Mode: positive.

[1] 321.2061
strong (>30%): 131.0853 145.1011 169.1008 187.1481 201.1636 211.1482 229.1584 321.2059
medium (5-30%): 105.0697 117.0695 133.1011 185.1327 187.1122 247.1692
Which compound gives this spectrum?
Likely formula C19H28O4 ([M+H]+, ion C19H29O4+). Retention time: 4.1 min.
Assigned peaks: 321.2059 = C19H29O4+ (precursor); 247.1692 = C16H23O2+ (C3H6O2 lost); 229.1584 = C16H21O+ (C3H8O3 lost); 211.1482 = C16H19+; 201.1636 = C15H21+; 187.1481 = C14H19+; 187.1122 = C13H15O+; 185.1327 = C14H17+; 169.1008 = C13H13+; 145.1011 = C11H13+; 133.1011 = C10H13+; 131.0853 = C10H11+; 117.0695 = C9H9+; 105.0697 = C8H9+

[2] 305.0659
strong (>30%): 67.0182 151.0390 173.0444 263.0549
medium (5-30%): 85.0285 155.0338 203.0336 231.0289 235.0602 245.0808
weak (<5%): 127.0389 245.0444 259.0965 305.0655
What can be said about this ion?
Ion formula probably C15H13O7+. Retention time: 3.9 min.
Assigned peaks: 305.0655 = C15H13O7+ (precursor); 263.0549 = C13H11O6+ (C2H2O lost); 235.0602 = C12H11O5+ (C3H2O2 lost); 231.0289 = C12H7O5+ (C3H6O2 lost); 203.0336 = C11H7O4+; 173.0444 = C7H9O5+; 155.0338 = C7H7O4+; 151.0390 = C8H7O3+; 85.0285 = C4H5O2+; 67.0182 = C4H3O+

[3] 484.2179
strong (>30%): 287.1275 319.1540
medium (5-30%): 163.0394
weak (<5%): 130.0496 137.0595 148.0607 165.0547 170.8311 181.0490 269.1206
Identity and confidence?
Ion formula probably C23H34NO10+. Retention time: 4.0 min.
Assigned peaks: 319.1540 = C18H23O5+; 287.1275 = C17H19O4+; 163.0394 = C9H7O3+

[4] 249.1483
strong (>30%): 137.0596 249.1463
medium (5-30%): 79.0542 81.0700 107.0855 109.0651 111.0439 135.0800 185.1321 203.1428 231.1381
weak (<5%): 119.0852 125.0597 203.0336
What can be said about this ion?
Not annotated. Retention time: 4.1 min.

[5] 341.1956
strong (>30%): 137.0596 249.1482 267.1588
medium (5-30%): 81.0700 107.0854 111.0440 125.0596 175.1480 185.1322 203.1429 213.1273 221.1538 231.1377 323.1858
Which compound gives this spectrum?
Ion formula C18H29O6+; adduct and structure open. Retention time: 4.1 min.
Assigned peaks: 323.1858 = C18H27O5+ (H2O lost); 267.1588 = C15H23O4+ (C3H6O2 lost); 249.1482 = C15H21O3+ (C3H8O3 lost); 231.1377 = C15H19O2+; 221.1538 = C14H21O2+; 213.1273 = C15H17O+; 203.1429 = C14H19O+; 185.1322 = C14H17+; 175.1480 = C13H19+; 137.0596 = C8H9O2+; 125.0596 = C7H9O2+; 111.0440 = C6H7O2+; 107.0854 = C8H11+; 81.0700 = C6H9+

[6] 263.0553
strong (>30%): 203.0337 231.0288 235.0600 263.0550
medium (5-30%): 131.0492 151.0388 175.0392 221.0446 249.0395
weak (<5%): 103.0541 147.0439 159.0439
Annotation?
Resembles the [M+H-H2O]+ spectrum of IsoFerulic acid (COc1ccc(C=CC(=O)O)cc1O, m/z 177.0546); the precursor differs by +C3H2O3. Ion formula C13H11O6+. Treat the relationship as a lead only. Co-elutes with scan 2, which gives this ion as a fragment: possibly formed in the source. Retention time: 3.9 min.
Assigned peaks: 263.0550 = C13H11O6+ (precursor); 249.0395 = C12H9O6+ (CH2 lost); 235.0600 = C12H11O5+ (CO lost); 231.0288 = C12H7O5+ (CH4O lost); 221.0446 = C11H9O5+ (C2H2O lost); 203.0337 = C11H7O4+ (C2H4O2 lost); 175.0392 = C10H7O3+ (C3H4O3 lost); 159.0439 = C10H7O2+; 147.0439 = C9H7O2+; 131.0492 = C9H7O+; 103.0541 = C8H7+

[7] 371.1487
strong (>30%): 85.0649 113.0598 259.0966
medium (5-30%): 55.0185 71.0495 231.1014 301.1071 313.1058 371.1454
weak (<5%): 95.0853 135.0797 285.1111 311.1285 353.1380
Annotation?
Ion formula probably C21H23O6+. Retention time: 4.0 min.
Assigned peaks: 371.1454 = C21H23O6+ (precursor); 353.1380 = C21H21O5+ (H2O lost); 311.1285 = C19H19O4+ (C2H4O2 lost); 301.1071 = C17H17O5+ (C4H6O lost); 285.1111 = C17H17O4+ (C4H6O2 lost); 259.0966 = C15H15O4+; 231.1014 = C14H15O3+; 113.0598 = C6H9O2+; 85.0649 = C5H9O+; 71.0495 = C4H7O+; 55.0185 = C3H3O+

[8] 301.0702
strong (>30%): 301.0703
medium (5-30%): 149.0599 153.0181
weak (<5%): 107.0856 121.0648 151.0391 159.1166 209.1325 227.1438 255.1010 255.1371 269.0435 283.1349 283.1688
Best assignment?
Ion formula C16H13O6+; adduct and structure open. Retention time: 4.0 min.
Assigned peaks: 301.0703 = C16H13O6+ (precursor); 269.0435 = C15H9O5+ (CH4O lost); 153.0181 = C7H5O4+; 151.0391 = C8H7O3+; 149.0599 = C9H9O2+; 121.0648 = C8H9O+

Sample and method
Source given for the study: environmental samples
Instrument: Q Exactive
Method: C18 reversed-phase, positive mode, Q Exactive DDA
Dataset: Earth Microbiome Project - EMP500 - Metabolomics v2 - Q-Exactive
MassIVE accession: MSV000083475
